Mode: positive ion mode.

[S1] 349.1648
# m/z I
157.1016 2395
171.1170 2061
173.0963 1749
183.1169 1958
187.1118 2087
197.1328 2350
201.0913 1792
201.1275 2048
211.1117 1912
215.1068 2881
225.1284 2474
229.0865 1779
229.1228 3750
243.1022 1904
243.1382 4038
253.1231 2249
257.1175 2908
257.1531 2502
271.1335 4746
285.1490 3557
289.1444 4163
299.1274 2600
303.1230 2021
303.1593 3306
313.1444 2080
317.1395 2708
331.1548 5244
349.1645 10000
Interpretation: The ion is C19H25O6+. It comes off at 6.8 min.
Peak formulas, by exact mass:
- 157.1016 C12H13+ (C7H12O6 lost)
- 171.1170 C13H15+ (C6H10O6 lost)
- 173.0963 C12H13O+ (C7H12O5 lost)
- 183.1169 C14H15+ (C5H10O6 lost)
- 187.1118 C13H15O+ (C6H10O5 lost)
- 197.1328 C15H17+ (C4H8O6 lost)
- 201.0913 C13H13O2+ (C6H12O4 lost)
- 201.1275 C14H17O+ (C5H8O5 lost)
- 211.1117 C15H15O+ (C4H10O5 lost)
- 215.1068 C14H15O2+ (C5H10O4 lost)
- 225.1284 C16H17O+ (C3H8O5 lost)
- 229.0865 C14H13O3+ (C5H12O3 lost)
- 229.1228 C15H17O2+ (C4H8O4 lost)
- 243.1022 C15H15O3+ (C4H10O3 lost)
- 243.1382 C16H19O2+ (C3H6O4 lost)
- 253.1231 C17H17O2+ (C2H8O4 lost)
- 257.1175 C16H17O3+ (C3H8O3 lost)
- 257.1531 C17H21O2+ (C2H4O4 lost)
- 271.1335 C17H19O3+ (C2H6O3 lost)
- 285.1490 C18H21O3+ (CH2O2 + H2O lost)
- 289.1444 C17H21O4+ (C2H4O2 lost)
- 299.1274 C18H19O4+ (CH6O2 lost)
- 303.1230 C17H19O5+ (C2H6O lost)
- 303.1593 C18H23O4+ (CH2O2 lost)
- 313.1444 C19H21O4+ (2 H2O lost)
- 317.1395 C18H21O5+ (CH4O lost)
- 331.1548 C19H23O5+ (H2O lost)
- 349.1645 precursor

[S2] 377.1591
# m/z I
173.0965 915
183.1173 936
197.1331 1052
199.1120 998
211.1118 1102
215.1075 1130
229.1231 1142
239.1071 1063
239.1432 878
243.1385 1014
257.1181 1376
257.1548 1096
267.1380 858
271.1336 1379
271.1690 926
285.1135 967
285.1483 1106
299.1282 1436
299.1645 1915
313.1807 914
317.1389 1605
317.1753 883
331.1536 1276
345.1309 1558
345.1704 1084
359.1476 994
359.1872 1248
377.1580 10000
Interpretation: The ion is C20H25O7+. It comes off at 7.6 min.
Peak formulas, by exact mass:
- 173.0965 C12H13O+
- 183.1173 C14H15+ (C6H10O7 lost)
- 197.1331 C15H17+ (C5H8O7 lost)
- 199.1120 C14H15O+ (C6H10O6 lost)
- 211.1118 C15H15O+ (C5H10O6 lost)
- 215.1075 C14H15O2+ (C6H10O5 lost)
- 229.1231 C15H17O2+ (C5H8O5 lost)
- 239.1071 C16H15O2+ (C4H10O5 lost)
- 239.1432 C17H19O+ (C3H6O6 lost)
- 243.1385 C16H19O2+ (C4H6O5 lost)
- 257.1181 C16H17O3+ (C4H8O4 lost)
- 257.1548 C17H21O2+ (C3H4O5 lost)
- 267.1380 C18H19O2+ (C2H6O5 lost)
- 271.1336 C17H19O3+ (C3H6O4 lost)
- 271.1690 C18H23O2+ (C2H2O5 lost)
- 285.1135 C17H17O4+ (C3H8O3 lost)
- 285.1483 C18H21O3+ (C2H4O4 lost)
- 299.1282 C18H19O4+ (C2H6O3 lost)
- 299.1645 C19H23O3+ (CH2O4 lost)
- 317.1389 C18H21O5+ (C2H4O2 lost)
- 331.1536 C19H23O5+ (CH2O2 lost)
- 377.1580 precursor

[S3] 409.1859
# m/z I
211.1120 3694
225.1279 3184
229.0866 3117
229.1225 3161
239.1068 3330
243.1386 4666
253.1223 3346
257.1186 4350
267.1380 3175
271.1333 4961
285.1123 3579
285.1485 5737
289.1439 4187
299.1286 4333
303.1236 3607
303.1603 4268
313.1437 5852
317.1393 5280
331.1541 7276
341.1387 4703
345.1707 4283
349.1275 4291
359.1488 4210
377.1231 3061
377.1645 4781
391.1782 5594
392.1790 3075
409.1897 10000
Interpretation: Ion C21H29O8+, likely [M+H]+ of C21H28O8; structure open. It comes off at 7.0 min.
Peak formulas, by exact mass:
- 211.1120 C15H15O+ (C6H14O7 lost)
- 225.1279 C16H17O+ (C5H12O7 lost)
- 229.0866 C14H13O3+ (C7H16O5 lost)
- 229.1225 C15H17O2+ (C6H12O6 lost)
- 243.1386 C16H19O2+ (C5H10O6 lost)
- 257.1186 C16H17O3+ (C5H12O5 lost)
- 267.1380 C18H19O2+ (C3H10O6 lost)
- 271.1333 C17H19O3+ (C4H10O5 lost)
- 285.1485 C18H21O3+ (C3H8O5 lost)
- 289.1439 C17H21O4+ (C4H8O4 lost)
- 299.1286 C18H19O4+ (C3H10O4 lost)
- 303.1236 C17H19O5+ (C4H10O3 lost)
- 303.1603 C18H23O4+ (C3H6O4 lost)
- 313.1437 C19H21O4+ (C2H8O4 lost)
- 317.1393 C18H21O5+ (C3H8O3 lost)
- 331.1541 C19H23O5+ (C2H6O3 lost)
- 341.1387 C20H21O5+ (CH8O3 lost)
- 345.1707 C20H25O5+ (CH2O2 + H2O lost)
- 349.1275 C18H21O7+ (C3H8O lost)
- 359.1488 C20H23O6+ (CH6O2 lost)
- 409.1897 precursor

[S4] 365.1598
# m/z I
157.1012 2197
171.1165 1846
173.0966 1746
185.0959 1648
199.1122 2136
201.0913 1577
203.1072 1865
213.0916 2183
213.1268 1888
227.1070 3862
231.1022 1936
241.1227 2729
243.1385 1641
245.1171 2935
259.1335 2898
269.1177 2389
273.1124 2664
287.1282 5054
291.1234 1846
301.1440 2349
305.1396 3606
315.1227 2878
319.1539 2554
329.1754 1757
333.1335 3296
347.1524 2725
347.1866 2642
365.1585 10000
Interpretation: The ion is C19H25O7+. It comes off at 7.0 min.
Peak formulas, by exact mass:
- 157.1012 C12H13+
- 171.1165 C13H15+ (C6H10O7 lost)
- 173.0966 C12H13O+ (C7H12O6 lost)
- 185.0959 C13H13O+ (C6H12O6 lost)
- 199.1122 C14H15O+ (C5H10O6 lost)
- 201.0913 C13H13O2+ (C6H12O5 lost)
- 203.1072 C13H15O2+ (C6H10O5 lost)
- 213.0916 C14H13O2+ (C5H12O5 lost)
- 213.1268 C15H17O+ (C4H8O6 lost)
- 227.1070 C15H15O2+ (C4H10O5 lost)
- 231.1022 C14H15O3+ (C5H10O4 lost)
- 241.1227 C16H17O2+ (C3H8O5 lost)
- 243.1385 C16H19O2+ (C3H6O5 lost)
- 245.1171 C15H17O3+ (C4H8O4 lost)
- 259.1335 C16H19O3+ (C3H6O4 lost)
- 269.1177 C17H17O3+ (C2H8O4 lost)
- 273.1124 C16H17O4+ (C3H8O3 lost)
- 287.1282 C17H19O4+ (C2H6O3 lost)
- 291.1234 C16H19O5+ (C3H6O2 lost)
- 301.1440 C18H21O4+ (CH2O2 + H2O lost)
- 305.1396 C17H21O5+ (C2H4O2 lost)
- 315.1227 C18H19O5+ (CH6O2 lost)
- 319.1539 C18H23O5+ (CH2O2 lost)
- 333.1335 C18H21O6+ (CH4O lost)
- 365.1585 precursor

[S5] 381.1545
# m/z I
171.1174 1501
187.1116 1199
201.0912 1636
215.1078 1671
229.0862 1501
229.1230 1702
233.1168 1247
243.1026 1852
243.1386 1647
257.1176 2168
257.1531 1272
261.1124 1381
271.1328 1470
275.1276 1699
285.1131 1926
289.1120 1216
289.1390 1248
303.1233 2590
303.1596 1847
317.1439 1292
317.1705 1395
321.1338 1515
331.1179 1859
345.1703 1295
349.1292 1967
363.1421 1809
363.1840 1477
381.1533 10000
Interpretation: The ion is C19H25O8+. It comes off at 6.6 min.
Peak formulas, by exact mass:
- 171.1174 C13H15+
- 187.1116 C13H15O+ (C6H10O7 lost)
- 201.0912 C13H13O2+ (C6H12O6 lost)
- 215.1078 C14H15O2+ (C5H10O6 lost)
- 229.0862 C14H13O3+ (C5H12O5 lost)
- 229.1230 C15H17O2+ (C4H8O6 lost)
- 233.1168 C14H17O3+ (C5H8O5 lost)
- 243.1026 C15H15O3+ (C4H10O5 lost)
- 243.1386 C16H19O2+ (C3H6O6 lost)
- 257.1176 C16H17O3+ (C3H8O5 lost)
- 257.1531 C17H21O2+ (C2H4O6 lost)
- 261.1124 C15H17O4+ (C4H8O4 lost)
- 271.1328 C17H19O3+ (C2H6O5 lost)
- 275.1276 C16H19O4+ (C3H6O4 lost)
- 285.1131 C17H17O4+ (C2H8O4 lost)
- 303.1233 C17H19O5+ (C2H6O3 lost)
- 303.1596 C18H23O4+ (CH2O4 lost)
- 321.1338 C17H21O6+ (C2H4O2 lost)
- 331.1179 C18H19O6+ (CH6O2 lost)
- 349.1292 C18H21O7+ (CH4O lost)
- 381.1533 precursor

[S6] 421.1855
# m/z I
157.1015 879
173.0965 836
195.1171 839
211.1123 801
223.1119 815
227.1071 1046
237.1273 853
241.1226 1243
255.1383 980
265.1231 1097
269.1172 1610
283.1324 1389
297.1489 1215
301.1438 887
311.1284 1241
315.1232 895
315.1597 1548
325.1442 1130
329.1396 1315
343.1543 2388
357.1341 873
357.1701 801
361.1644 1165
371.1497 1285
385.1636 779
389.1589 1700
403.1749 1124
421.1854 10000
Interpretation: Ion C22H29O8+, likely [M+H]+ of C22H28O8; structure open. It comes off at 7.4 min.
Peak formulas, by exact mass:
- 157.1015 C12H13+
- 173.0965 C12H13O+
- 195.1171 C15H15+
- 211.1123 C15H15O+
- 223.1119 C16H15O+ (C6H14O7 lost)
- 227.1071 C15H15O2+ (C7H14O6 lost)
- 237.1273 C17H17O+ (C5H12O7 lost)
- 241.1226 C16H17O2+ (C6H12O6 lost)
- 255.1383 C17H19O2+ (C5H10O6 lost)
- 269.1172 C17H17O3+ (C5H12O5 lost)
- 283.1324 C18H19O3+ (C4H10O5 lost)
- 297.1489 C19H21O3+ (C3H8O5 lost)
- 301.1438 C18H21O4+ (C4H8O4 lost)
- 311.1284 C19H19O4+ (C3H10O4 lost)
- 315.1232 C18H19O5+ (C4H10O3 lost)
- 315.1597 C19H23O4+ (C3H6O4 lost)
- 325.1442 C20H21O4+ (C2H8O4 lost)
- 329.1396 C19H21O5+ (C3H8O3 lost)
- 343.1543 C20H23O5+ (C2H6O3 lost)
- 357.1341 C20H21O6+ (C2H8O2 lost)
- 357.1701 C21H25O5+ (CH2O2 + H2O lost)
- 361.1644 C20H25O6+ (C2H4O2 lost)
- 371.1497 C21H23O6+ (CH6O2 lost)
- 389.1589 C21H25O7+ (CH4O lost)
- 403.1749 C22H27O7+ (H2O lost)
- 421.1854 precursor

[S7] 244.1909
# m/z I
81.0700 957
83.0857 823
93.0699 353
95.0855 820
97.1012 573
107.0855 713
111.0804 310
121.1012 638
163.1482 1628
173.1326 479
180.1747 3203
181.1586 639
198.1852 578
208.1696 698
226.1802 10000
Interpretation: Ion C13H26NO3+, likely [M+H]+ of C13H25NO3; structure open. Likely class: Fatty Acyls. It comes off at 7.4 min.
Peak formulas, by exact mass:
- 81.0700 C6H9+ (C7H17NO3 lost)
- 83.0857 C6H11+ (C7H15NO3 lost)
- 95.0855 C7H11+ (C6H15NO3 lost)
- 97.1012 C7H13+ (C6H13NO3 lost)
- 107.0855 C8H11+ (C5H15NO3 lost)
- 121.1012 C9H13+ (C4H13NO3 lost)
- 163.1482 C12H19+ (CH7NO3 lost)
- 173.1326 C13H17+ (H9NO3 lost)
- 180.1747 C12H22N+ (CH2O2 + H2O lost)
- 181.1586 C12H21O+ (CH5NO2 lost)
- 198.1852 C12H24NO+ (CH2O2 lost)
- 208.1696 C13H22NO+ (2 H2O lost)
- 226.1802 C13H24NO2+ (H2O lost)
Structure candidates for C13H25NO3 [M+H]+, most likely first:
- 13-amino-13-oxotridecanoic acid, NC(=O)CCCCCCCCCCCC(=O)O (in silico): 0.21
- something else: 0.79

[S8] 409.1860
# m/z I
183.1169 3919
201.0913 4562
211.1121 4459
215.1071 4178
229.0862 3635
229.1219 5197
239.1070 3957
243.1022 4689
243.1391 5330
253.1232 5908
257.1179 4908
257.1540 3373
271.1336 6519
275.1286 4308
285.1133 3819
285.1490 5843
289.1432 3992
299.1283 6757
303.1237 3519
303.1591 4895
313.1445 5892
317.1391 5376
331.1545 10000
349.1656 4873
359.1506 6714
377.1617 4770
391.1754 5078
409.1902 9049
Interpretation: Ion C21H29O8+, likely [M+H]+ of C21H28O8; structure open. It comes off at 7.4 min.
Peak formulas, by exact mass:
- 183.1169 C14H15+
- 201.0913 C13H13O2+
- 211.1121 C15H15O+ (C6H14O7 lost)
- 215.1071 C14H15O2+ (C7H14O6 lost)
- 229.0862 C14H13O3+ (C7H16O5 lost)
- 229.1219 C15H17O2+ (C6H12O6 lost)
- 243.1022 C15H15O3+ (C6H14O5 lost)
- 243.1391 C16H19O2+ (C5H10O6 lost)
- 257.1179 C16H17O3+ (C5H12O5 lost)
- 257.1540 C17H21O2+ (C4H8O6 lost)
- 271.1336 C17H19O3+ (C4H10O5 lost)
- 275.1286 C16H19O4+ (C5H10O4 lost)
- 285.1490 C18H21O3+ (C3H8O5 lost)
- 289.1432 C17H21O4+ (C4H8O4 lost)
- 299.1283 C18H19O4+ (C3H10O4 lost)
- 303.1237 C17H19O5+ (C4H10O3 lost)
- 303.1591 C18H23O4+ (C3H6O4 lost)
- 313.1445 C19H21O4+ (C2H8O4 lost)
- 317.1391 C18H21O5+ (C3H8O3 lost)
- 331.1545 C19H23O5+ (C2H6O3 lost)
- 349.1656 C19H25O6+ (C2H4O2 lost)
- 359.1506 C20H23O6+ (CH6O2 lost)
- 391.1754 C21H27O7+ (H2O lost)
- 409.1902 precursor

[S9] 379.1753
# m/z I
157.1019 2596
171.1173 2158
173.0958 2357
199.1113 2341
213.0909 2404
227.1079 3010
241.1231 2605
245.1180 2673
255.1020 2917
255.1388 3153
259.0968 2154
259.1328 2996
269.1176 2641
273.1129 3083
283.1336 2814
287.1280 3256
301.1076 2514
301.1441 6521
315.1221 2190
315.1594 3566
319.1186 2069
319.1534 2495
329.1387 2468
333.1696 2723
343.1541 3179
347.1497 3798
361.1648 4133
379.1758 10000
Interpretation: Ion C20H27O7+, likely [M+H]+ of C20H26O7; structure open. It comes off at 6.7 min.
Peak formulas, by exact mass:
- 157.1019 C12H13+
- 171.1173 C13H15+
- 173.0958 C12H13O+
- 199.1113 C14H15O+ (C6H12O6 lost)
- 213.0909 C14H13O2+ (C6H14O5 lost)
- 227.1079 C15H15O2+ (C5H12O5 lost)
- 241.1231 C16H17O2+ (C4H10O5 lost)
- 245.1180 C15H17O3+ (C5H10O4 lost)
- 255.1388 C17H19O2+ (C3H8O5 lost)
- 259.0968 C15H15O4+ (C5H12O3 lost)
- 259.1328 C16H19O3+ (C4H8O4 lost)
- 269.1176 C17H17O3+ (C3H10O4 lost)
- 273.1129 C16H17O4+ (C4H10O3 lost)
- 283.1336 C18H19O3+ (C2H8O4 lost)
- 287.1280 C17H19O4+ (C3H8O3 lost)
- 301.1076 C17H17O5+ (C3H10O2 lost)
- 301.1441 C18H21O4+ (C2H6O3 lost)
- 315.1221 C18H19O5+ (C2H8O2 lost)
- 315.1594 C19H23O4+ (CH2O2 + H2O lost)
- 319.1186 C17H19O6+ (C3H8O lost)
- 319.1534 C18H23O5+ (C2H4O2 lost)
- 329.1387 C19H21O5+ (CH6O2 lost)
- 333.1696 C19H25O5+ (CH2O2 lost)
- 343.1541 C20H23O5+ (2 H2O lost)
- 347.1497 C19H23O6+ (CH4O lost)
- 361.1648 C20H25O6+ (H2O lost)
- 379.1758 precursor

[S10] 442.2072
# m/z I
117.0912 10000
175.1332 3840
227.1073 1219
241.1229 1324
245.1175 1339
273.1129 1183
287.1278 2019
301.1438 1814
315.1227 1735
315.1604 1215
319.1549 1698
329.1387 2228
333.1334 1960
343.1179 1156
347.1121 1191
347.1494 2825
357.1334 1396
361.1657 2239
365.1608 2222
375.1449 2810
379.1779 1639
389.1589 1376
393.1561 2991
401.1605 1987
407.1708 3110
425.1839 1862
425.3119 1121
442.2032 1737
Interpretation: Ion C21H32NO9+, likely [M+NH4]+ of C21H28O9; structure open. It comes off at 7.0 min.
Peak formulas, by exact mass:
- 117.0912 C6H13O2+
- 175.1332 C9H19O3+
- 227.1073 C15H15O2+
- 241.1229 C16H17O2+
- 245.1175 C15H17O3+ (C6H15NO6 lost)
- 301.1438 C18H21O4+ (C3H11NO5 lost)
- 315.1227 C18H19O5+ (C3H13NO4 lost)
- 315.1604 C19H23O4+ (C2H9NO5 lost)
- 319.1549 C18H23O5+ (C3H9NO4 lost)
- 329.1387 C19H21O5+ (C2H11NO4 lost)
- 333.1334 C18H21O6+ (C3H11NO3 lost)
- 343.1179 C19H19O6+ (C2H13NO3 lost)
- 347.1121 C18H19O7+ (C3H13NO2 lost)
- 347.1494 C19H23O6+ (C2H9NO3 lost)
- 357.1334 C20H21O6+ (CH11NO3 lost)
- 361.1657 C20H25O6+ (CH7NO3 lost)
- 365.1608 C19H25O7+ (C2H7NO2 lost)
- 375.1449 C20H23O7+ (CH9NO2 lost)
- 389.1589 C21H25O7+ (2 H2O + NH3 lost)
- 393.1561 C20H25O8+ (CH7NO lost)
- 407.1708 C21H27O8+ (H2O + NH3 lost)
- 442.2032 precursor

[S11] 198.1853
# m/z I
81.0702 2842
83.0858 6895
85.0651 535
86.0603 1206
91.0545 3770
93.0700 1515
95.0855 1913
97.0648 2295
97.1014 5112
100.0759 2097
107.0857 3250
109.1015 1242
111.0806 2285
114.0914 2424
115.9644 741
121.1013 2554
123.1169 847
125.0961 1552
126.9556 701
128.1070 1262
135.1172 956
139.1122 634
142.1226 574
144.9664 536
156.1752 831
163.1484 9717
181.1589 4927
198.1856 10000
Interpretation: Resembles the [M+H-H2O]+ spectrum of 3-hydroxylauric acid (CCCCCCCCCC(O)CC(=O)O, m/z 199.1693); the precursor differs by +HN -O. Ion formula C12H24NO+. Suggests O replaced by NH (such as acid to amide). The scaffold is a hypothesis. It comes off at 7.4 min.
Peak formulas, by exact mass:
- 81.0702 C6H9+ (C6H15NO lost)
- 83.0858 C6H11+ (C6H13NO lost)
- 85.0651 C5H9O+ (C7H15N lost)
- 86.0603 C4H8NO+ (C8H16 lost)
- 93.0700 C7H9+ (C5H15NO lost)
- 95.0855 C7H11+ (C5H13NO lost)
- 97.0648 C6H9O+ (C6H15N lost)
- 97.1014 C7H13+ (C5H11NO lost)
- 100.0759 C5H10NO+ (C7H14 lost)
- 107.0857 C8H11+ (C4H13NO lost)
- 109.1015 C8H13+ (C4H11NO lost)
- 111.0806 C7H11O+ (C5H13N lost)
- 114.0914 C6H12NO+ (C6H12 lost)
- 121.1013 C9H13+ (C3H11NO lost)
- 123.1169 C9H15+ (C3H9NO lost)
- 125.0961 C8H13O+ (C4H11N lost)
- 128.1070 C7H14NO+ (C5H10 lost)
- 135.1172 C10H15+ (C2H9NO lost)
- 139.1122 C9H15O+ (C3H9N lost)
- 142.1226 C8H16NO+ (C4H8 lost)
- 163.1484 C12H19+ (H2O + NH3 lost)
- 181.1589 C12H21O+ (NH3 lost)
- 198.1856 precursor

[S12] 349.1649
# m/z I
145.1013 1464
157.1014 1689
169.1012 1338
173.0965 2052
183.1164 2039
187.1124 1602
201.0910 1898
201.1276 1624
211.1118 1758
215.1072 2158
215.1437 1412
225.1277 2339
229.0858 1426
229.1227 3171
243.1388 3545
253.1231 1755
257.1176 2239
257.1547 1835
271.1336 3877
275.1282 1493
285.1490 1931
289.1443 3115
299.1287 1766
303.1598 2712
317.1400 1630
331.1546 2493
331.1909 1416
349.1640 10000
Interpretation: The ion is C19H25O6+. It comes off at 7.4 min.
Peak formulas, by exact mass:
- 145.1013 C11H13+
- 157.1014 C12H13+ (C7H12O6 lost)
- 169.1012 C13H13+ (C6H12O6 lost)
- 173.0965 C12H13O+ (C7H12O5 lost)
- 183.1164 C14H15+ (C5H10O6 lost)
- 187.1124 C13H15O+ (C6H10O5 lost)
- 201.0910 C13H13O2+ (C6H12O4 lost)
- 201.1276 C14H17O+ (C5H8O5 lost)
- 211.1118 C15H15O+ (C4H10O5 lost)
- 215.1072 C14H15O2+ (C5H10O4 lost)
- 215.1437 C15H19O+ (C4H6O5 lost)
- 225.1277 C16H17O+ (C3H8O5 lost)
- 229.0858 C14H13O3+ (C5H12O3 lost)
- 229.1227 C15H17O2+ (C4H8O4 lost)
- 243.1388 C16H19O2+ (C3H6O4 lost)
- 253.1231 C17H17O2+ (C2H8O4 lost)
- 257.1176 C16H17O3+ (C3H8O3 lost)
- 257.1547 C17H21O2+ (C2H4O4 lost)
- 271.1336 C17H19O3+ (C2H6O3 lost)
- 275.1282 C16H19O4+ (C3H6O2 lost)
- 285.1490 C18H21O3+ (CH2O2 + H2O lost)
- 289.1443 C17H21O4+ (C2H4O2 lost)
- 299.1287 C18H19O4+ (CH6O2 lost)
- 303.1598 C18H23O4+ (CH2O2 lost)
- 331.1546 C19H23O5+ (H2O lost)
- 349.1640 precursor

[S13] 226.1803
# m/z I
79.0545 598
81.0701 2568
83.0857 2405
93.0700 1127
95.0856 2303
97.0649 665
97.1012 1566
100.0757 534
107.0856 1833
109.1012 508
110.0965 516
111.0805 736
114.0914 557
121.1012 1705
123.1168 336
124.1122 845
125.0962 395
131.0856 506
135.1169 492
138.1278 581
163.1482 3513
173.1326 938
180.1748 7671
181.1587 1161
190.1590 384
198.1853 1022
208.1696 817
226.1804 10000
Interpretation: Level 3: related to the [M+H-H2O]+ ion of Brassylic acid, O=C(O)CCCCCCCCCCCC(=O)O, with +HN -O (-0.9840 Da). That gives C13H24NO2+. Suggests O replaced by NH (such as acid to amide). Treat the relationship as a lead only. Co-elutes with S7, which gives this ion as a fragment: possibly formed in the source. It comes off at 7.4 min.
Peak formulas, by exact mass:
- 79.0545 C6H7+ (C7H17NO2 lost)
- 81.0701 C6H9+ (C7H15NO2 lost)
- 83.0857 C6H11+ (C7H13NO2 lost)
- 93.0700 C7H9+ (C6H15NO2 lost)
- 95.0856 C7H11+ (C6H13NO2 lost)
- 97.0649 C6H9O+ (C7H15NO lost)
- 97.1012 C7H13+ (C6H11NO2 lost)
- 100.0757 C5H10NO+ (C8H14O lost)
- 107.0856 C8H11+ (C5H13NO2 lost)
- 109.1012 C8H13+ (C5H11NO2 lost)
- 110.0965 C7H12N+ (C6H12O2 lost)
- 111.0805 C7H11O+ (C6H13NO lost)
- 114.0914 C6H12NO+ (C7H12O lost)
- 121.1012 C9H13+ (C4H11NO2 lost)
- 123.1168 C9H15+ (C4H9NO2 lost)
- 124.1122 C8H14N+ (C5H10O2 lost)
- 125.0962 C8H13O+ (C5H11NO lost)
- 131.0856 C10H11+ (C3H13NO2 lost)
- 135.1169 C10H15+ (C3H9NO2 lost)
- 138.1278 C9H16N+ (C4H8O2 lost)
- 163.1482 C12H19+ (CH5NO2 lost)
- 173.1326 C13H17+ (2 H2O + NH3 lost)
- 180.1748 C12H22N+ (CH2O2 lost)
- 181.1587 C12H21O+ (CH3NO lost)
- 190.1590 C13H20N+ (2 H2O lost)
- 208.1696 C13H22NO+ (H2O lost)
- 226.1804 precursor

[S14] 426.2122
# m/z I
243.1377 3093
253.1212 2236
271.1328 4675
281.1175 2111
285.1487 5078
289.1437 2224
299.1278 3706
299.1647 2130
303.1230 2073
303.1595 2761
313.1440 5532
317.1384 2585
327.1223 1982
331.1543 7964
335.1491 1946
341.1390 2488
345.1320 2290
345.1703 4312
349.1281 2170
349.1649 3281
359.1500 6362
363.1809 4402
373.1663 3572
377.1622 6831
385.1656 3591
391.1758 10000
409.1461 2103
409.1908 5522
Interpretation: Ion C21H32NO8+, likely [M+NH4]+ of C21H28O8; structure open. It comes off at 7.3 min.
Peak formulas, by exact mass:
- 243.1377 C16H19O2+ (C5H13NO6 lost)
- 281.1175 C18H17O3+ (C3H15NO5 lost)
- 285.1487 C18H21O3+ (C3H11NO5 lost)
- 289.1437 C17H21O4+ (C4H11NO4 lost)
- 299.1278 C18H19O4+ (C3H13NO4 lost)
- 299.1647 C19H23O3+ (C2H9NO5 lost)
- 303.1595 C18H23O4+ (C3H9NO4 lost)
- 313.1440 C19H21O4+ (C2H11NO4 lost)
- 317.1384 C18H21O5+ (C3H11NO3 lost)
- 327.1223 C19H19O5+ (C2H13NO3 lost)
- 331.1543 C19H23O5+ (C2H9NO3 lost)
- 335.1491 C18H23O6+ (C3H9NO2 lost)
- 341.1390 C20H21O5+ (CH11NO3 lost)
- 345.1703 C20H25O5+ (CH7NO3 lost)
- 349.1281 C18H21O7+ (C3H11NO lost)
- 349.1649 C19H25O6+ (C2H7NO2 lost)
- 359.1500 C20H23O6+ (CH9NO2 lost)
- 363.1809 C20H27O6+ (CH5NO2 lost)
- 373.1663 C21H25O6+ (2 H2O + NH3 lost)
- 391.1758 C21H27O7+ (H2O + NH3 lost)

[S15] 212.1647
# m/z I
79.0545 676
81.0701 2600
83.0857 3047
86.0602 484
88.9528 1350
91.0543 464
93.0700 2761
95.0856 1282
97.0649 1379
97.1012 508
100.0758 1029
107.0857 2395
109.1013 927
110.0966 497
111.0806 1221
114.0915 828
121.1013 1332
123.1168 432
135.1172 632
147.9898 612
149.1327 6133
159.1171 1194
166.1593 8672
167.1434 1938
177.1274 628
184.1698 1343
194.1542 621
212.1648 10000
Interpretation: The ion is C12H22NO2+. It comes off at 6.7 min.
Peak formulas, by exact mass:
- 79.0545 C6H7+ (C6H15NO2 lost)
- 81.0701 C6H9+ (C6H13NO2 lost)
- 83.0857 C6H11+ (C6H11NO2 lost)
- 86.0602 C4H8NO+ (C8H14O lost)
- 91.0543 C7H7+ (C5H15NO2 lost)
- 93.0700 C7H9+ (C5H13NO2 lost)
- 95.0856 C7H11+ (C5H11NO2 lost)
- 97.0649 C6H9O+ (C6H13NO lost)
- 97.1012 C7H13+ (C5H9NO2 lost)
- 100.0758 C5H10NO+ (C7H12O lost)
- 107.0857 C8H11+ (C4H11NO2 lost)
- 109.1013 C8H13+ (C4H9NO2 lost)
- 110.0966 C7H12N+ (C5H10O2 lost)
- 111.0806 C7H11O+ (C5H11NO lost)
- 114.0915 C6H12NO+ (C6H10O lost)
- 121.1013 C9H13+ (C3H9NO2 lost)
- 123.1168 C9H15+ (C3H7NO2 lost)
- 135.1172 C10H15+ (C2H7NO2 lost)
- 149.1327 C11H17+ (CH5NO2 lost)
- 159.1171 C12H15+ (2 H2O + NH3 lost)
- 166.1593 C11H20N+ (CH2O2 lost)
- 167.1434 C11H19O+ (CH3NO lost)
- 177.1274 C12H17O+ (H2O + NH3 lost)
- 184.1698 C11H22NO+ (CO lost)
- 194.1542 C12H20NO+ (H2O lost)
- 212.1648 precursor

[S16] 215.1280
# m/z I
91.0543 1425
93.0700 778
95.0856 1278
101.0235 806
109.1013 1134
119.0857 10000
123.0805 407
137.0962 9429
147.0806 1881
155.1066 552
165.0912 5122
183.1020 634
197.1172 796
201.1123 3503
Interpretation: The ion is C11H19O4+. It comes off at 7.0 min.
Peak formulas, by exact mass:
- 91.0543 C7H7+ (C4H12O4 lost)
- 93.0700 C7H9+ (C4H10O4 lost)
- 95.0856 C7H11+ (C4H8O4 lost)
- 101.0235 C4H5O3+ (C7H14O lost)
- 109.1013 C8H13+ (C3H6O4 lost)
- 119.0857 C9H11+ (C2H8O4 lost)
- 123.0805 C8H11O+ (C3H8O3 lost)
- 137.0962 C9H13O+ (C2H6O3 lost)
- 147.0806 C10H11O+ (CH8O3 lost)
- 155.1066 C9H15O2+ (C2H4O2 lost)
- 165.0912 C10H13O2+ (CH6O2 lost)
- 183.1020 C10H15O3+ (CH4O lost)
- 197.1172 C11H17O3+ (H2O lost)
- 201.1123 C10H17O4+ (CH2 lost)

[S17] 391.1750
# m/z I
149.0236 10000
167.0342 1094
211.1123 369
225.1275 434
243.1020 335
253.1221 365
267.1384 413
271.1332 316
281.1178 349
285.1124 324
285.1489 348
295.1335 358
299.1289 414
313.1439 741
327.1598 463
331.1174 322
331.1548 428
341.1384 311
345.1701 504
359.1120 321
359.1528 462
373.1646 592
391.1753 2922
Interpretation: Ion C21H27O7+, likely [M+H]+ of C21H26O7; structure open. It comes off at 6.9 min.
Peak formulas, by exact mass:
- 149.0236 C8H5O3+
- 167.0342 C8H7O4+
- 225.1275 C16H17O+ (C5H10O6 lost)
- 267.1384 C18H19O2+ (C3H8O5 lost)
- 299.1289 C18H19O4+ (C3H8O3 lost)
- 313.1439 C19H21O4+ (C2H6O3 lost)
- 327.1598 C20H23O4+ (CH2O2 + H2O lost)
- 331.1548 C19H23O5+ (C2H4O2 lost)
- 345.1701 C20H25O5+ (CH2O2 lost)
- 373.1646 C21H25O6+ (H2O lost)
- 391.1753 precursor
Structure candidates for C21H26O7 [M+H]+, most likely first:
- Salvinorin B, COC(=O)C1CC(O)C(=O)C2C1(C)CCC1C(=O)OC(c3ccoc3)CC12C: 0.24
- C=C1CC23CC1(O)CCC2C12C=COC(O1)C(C)(C(=O)OC)C2C3C(=O)OC: 0.10
- CCOC(=O)C1CC(O)CC2C1C1CC3(OC(c4ccoc4)CC23C)C(=O)O1: 0.06
- something else: 0.60

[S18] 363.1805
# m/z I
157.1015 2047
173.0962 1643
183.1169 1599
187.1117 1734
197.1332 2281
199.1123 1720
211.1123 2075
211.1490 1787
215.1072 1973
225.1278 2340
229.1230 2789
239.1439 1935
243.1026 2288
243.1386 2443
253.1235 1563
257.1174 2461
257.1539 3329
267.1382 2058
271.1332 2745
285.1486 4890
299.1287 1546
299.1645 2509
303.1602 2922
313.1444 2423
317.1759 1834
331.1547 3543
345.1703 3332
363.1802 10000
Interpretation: The ion is C20H27O6+. It comes off at 8.0 min.
Peak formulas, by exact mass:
- 157.1015 C12H13+
- 173.0962 C12H13O+ (C8H14O5 lost)
- 183.1169 C14H15+ (C6H12O6 lost)
- 187.1117 C13H15O+ (C7H12O5 lost)
- 197.1332 C15H17+ (C5H10O6 lost)
- 199.1123 C14H15O+ (C6H12O5 lost)
- 211.1123 C15H15O+ (C5H12O5 lost)
- 211.1490 C16H19+ (C4H8O6 lost)
- 215.1072 C14H15O2+ (C6H12O4 lost)
- 225.1278 C16H17O+ (C4H10O5 lost)
- 229.1230 C15H17O2+ (C5H10O4 lost)
- 239.1439 C17H19O+ (C3H8O5 lost)
- 243.1026 C15H15O3+ (C5H12O3 lost)
- 243.1386 C16H19O2+ (C4H8O4 lost)
- 253.1235 C17H17O2+ (C3H10O4 lost)
- 257.1174 C16H17O3+ (C4H10O3 lost)
- 257.1539 C17H21O2+ (C3H6O4 lost)
- 267.1382 C18H19O2+ (C2H8O4 lost)
- 271.1332 C17H19O3+ (C3H8O3 lost)
- 285.1486 C18H21O3+ (C2H6O3 lost)
- 299.1287 C18H19O4+ (C2H8O2 lost)
- 299.1645 C19H23O3+ (CH2O2 + H2O lost)
- 303.1602 C18H23O4+ (C2H4O2 lost)
- 313.1444 C19H21O4+ (CH6O2 lost)
- 317.1759 C19H25O4+ (CH2O2 lost)
- 331.1547 C19H23O5+ (CH4O lost)
- 345.1703 C20H25O5+ (H2O lost)
- 363.1802 precursor

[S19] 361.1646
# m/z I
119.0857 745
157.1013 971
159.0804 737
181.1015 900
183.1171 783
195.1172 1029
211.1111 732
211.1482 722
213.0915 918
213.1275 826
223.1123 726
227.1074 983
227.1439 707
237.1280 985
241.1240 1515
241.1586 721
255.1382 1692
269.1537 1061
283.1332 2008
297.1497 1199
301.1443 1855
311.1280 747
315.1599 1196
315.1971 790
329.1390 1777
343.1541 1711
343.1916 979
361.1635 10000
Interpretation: The ion is C20H25O6+. It comes off at 7.9 min.
Peak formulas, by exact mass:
- 119.0857 C9H11+
- 157.1013 C12H13+
- 159.0804 C11H11O+
- 181.1015 C14H13+ (C6H12O6 lost)
- 183.1171 C14H15+ (C6H10O6 lost)
- 195.1172 C15H15+ (C5H10O6 lost)
- 211.1111 C15H15O+ (C5H10O5 lost)
- 211.1482 C16H19+ (C4H6O6 lost)
- 213.0915 C14H13O2+ (C6H12O4 lost)
- 213.1275 C15H17O+ (C5H8O5 lost)
- 223.1123 C16H15O+ (C4H10O5 lost)
- 227.1074 C15H15O2+ (C5H10O4 lost)
- 227.1439 C16H19O+ (C4H6O5 lost)
- 237.1280 C17H17O+ (C3H8O5 lost)
- 241.1586 C17H21O+ (C3H4O5 lost)
- 255.1382 C17H19O2+ (C3H6O4 lost)
- 269.1537 C18H21O2+ (C2H4O4 lost)
- 283.1332 C18H19O3+ (C2H6O3 lost)
- 297.1497 C19H21O3+ (CH2O2 + H2O lost)
- 301.1443 C18H21O4+ (C2H4O2 lost)
- 311.1280 C19H19O4+ (CH6O2 lost)
- 315.1599 C19H23O4+ (CH2O2 lost)
- 329.1390 C19H21O5+ (CH4O lost)
- 343.1541 C20H23O5+ (H2O lost)
- 361.1635 precursor

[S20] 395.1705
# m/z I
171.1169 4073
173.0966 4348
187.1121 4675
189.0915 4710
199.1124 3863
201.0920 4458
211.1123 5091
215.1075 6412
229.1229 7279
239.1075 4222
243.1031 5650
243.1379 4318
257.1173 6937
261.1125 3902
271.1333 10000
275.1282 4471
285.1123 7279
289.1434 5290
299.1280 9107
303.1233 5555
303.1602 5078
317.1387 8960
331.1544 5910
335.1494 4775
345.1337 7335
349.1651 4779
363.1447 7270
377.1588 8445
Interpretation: No annotation. It comes off at 6.6 min.

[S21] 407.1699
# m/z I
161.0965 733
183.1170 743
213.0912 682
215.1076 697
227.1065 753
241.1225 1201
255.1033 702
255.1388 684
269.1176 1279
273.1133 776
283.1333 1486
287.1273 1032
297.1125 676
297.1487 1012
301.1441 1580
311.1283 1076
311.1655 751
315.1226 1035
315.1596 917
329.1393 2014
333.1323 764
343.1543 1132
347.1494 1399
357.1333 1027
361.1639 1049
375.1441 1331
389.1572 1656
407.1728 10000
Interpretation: Ion C21H27O8+, likely [M+H]+ of C21H26O8; structure open. It comes off at 7.1 min.
Peak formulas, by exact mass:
- 161.0965 C11H13O+
- 183.1170 C14H15+
- 213.0912 C14H13O2+ (C7H14O6 lost)
- 215.1076 C14H15O2+ (C7H12O6 lost)
- 227.1065 C15H15O2+ (C6H12O6 lost)
- 241.1225 C16H17O2+ (C5H10O6 lost)
- 255.1388 C17H19O2+ (C4H8O6 lost)
- 269.1176 C17H17O3+ (C4H10O5 lost)
- 273.1133 C16H17O4+ (C5H10O4 lost)
- 283.1333 C18H19O3+ (C3H8O5 lost)
- 287.1273 C17H19O4+ (C4H8O4 lost)
- 297.1125 C18H17O4+ (C3H10O4 lost)
- 297.1487 C19H21O3+ (C2H6O5 lost)
- 301.1441 C18H21O4+ (C3H6O4 lost)
- 311.1283 C19H19O4+ (C2H8O4 lost)
- 311.1655 C20H23O3+ (CH4O5 lost)
- 315.1226 C18H19O5+ (C3H8O3 lost)
- 315.1596 C19H23O4+ (C2H4O4 lost)
- 329.1393 C19H21O5+ (C2H6O3 lost)
- 343.1543 C20H23O5+ (CH2O2 + H2O lost)
- 347.1494 C19H23O6+ (C2H4O2 lost)
- 357.1333 C20H21O6+ (CH6O2 lost)
- 361.1639 C20H25O6+ (CH2O2 lost)
- 375.1441 C20H23O7+ (CH4O lost)
- 407.1728 precursor

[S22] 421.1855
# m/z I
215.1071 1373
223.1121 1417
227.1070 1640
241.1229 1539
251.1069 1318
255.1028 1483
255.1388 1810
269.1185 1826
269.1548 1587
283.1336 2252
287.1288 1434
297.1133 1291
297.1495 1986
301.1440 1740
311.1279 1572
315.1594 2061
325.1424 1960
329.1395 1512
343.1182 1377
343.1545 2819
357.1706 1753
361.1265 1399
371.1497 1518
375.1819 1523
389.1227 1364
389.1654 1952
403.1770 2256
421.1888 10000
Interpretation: Ion C22H29O8+, likely [M+H]+ of C22H28O8; structure open. It comes off at 6.7 min.
Peak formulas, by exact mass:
- 215.1071 C14H15O2+
- 223.1121 C16H15O+ (C6H14O7 lost)
- 227.1070 C15H15O2+ (C7H14O6 lost)
- 241.1229 C16H17O2+ (C6H12O6 lost)
- 255.1028 C16H15O3+ (C6H14O5 lost)
- 255.1388 C17H19O2+ (C5H10O6 lost)
- 269.1185 C17H17O3+ (C5H12O5 lost)
- 269.1548 C18H21O2+ (C4H8O6 lost)
- 283.1336 C18H19O3+ (C4H10O5 lost)
- 287.1288 C17H19O4+ (C5H10O4 lost)
- 297.1495 C19H21O3+ (C3H8O5 lost)
- 301.1440 C18H21O4+ (C4H8O4 lost)
- 311.1279 C19H19O4+ (C3H10O4 lost)
- 315.1594 C19H23O4+ (C3H6O4 lost)
- 329.1395 C19H21O5+ (C3H8O3 lost)
- 343.1182 C19H19O6+ (C3H10O2 lost)
- 343.1545 C20H23O5+ (C2H6O3 lost)
- 357.1706 C21H25O5+ (CH2O2 + H2O lost)
- 371.1497 C21H23O6+ (CH6O2 lost)
- 375.1819 C21H27O6+ (CH2O2 lost)
- 403.1770 C22H27O7+ (H2O lost)
- 421.1888 precursor

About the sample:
Source given for the study: environmental samples
Instrument: Q Exactive
Study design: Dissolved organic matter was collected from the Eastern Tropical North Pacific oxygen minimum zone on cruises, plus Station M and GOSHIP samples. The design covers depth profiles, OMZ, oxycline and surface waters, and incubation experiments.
Run details: material: dissolved organic matter from seawater (PPL extract); setting: Station M; method: C18 reverse phase, Q Exactive, positive ESI; extract: solid phase extraction (PPL), methanol
Dataset: Lab ETNP 2017 and 2018
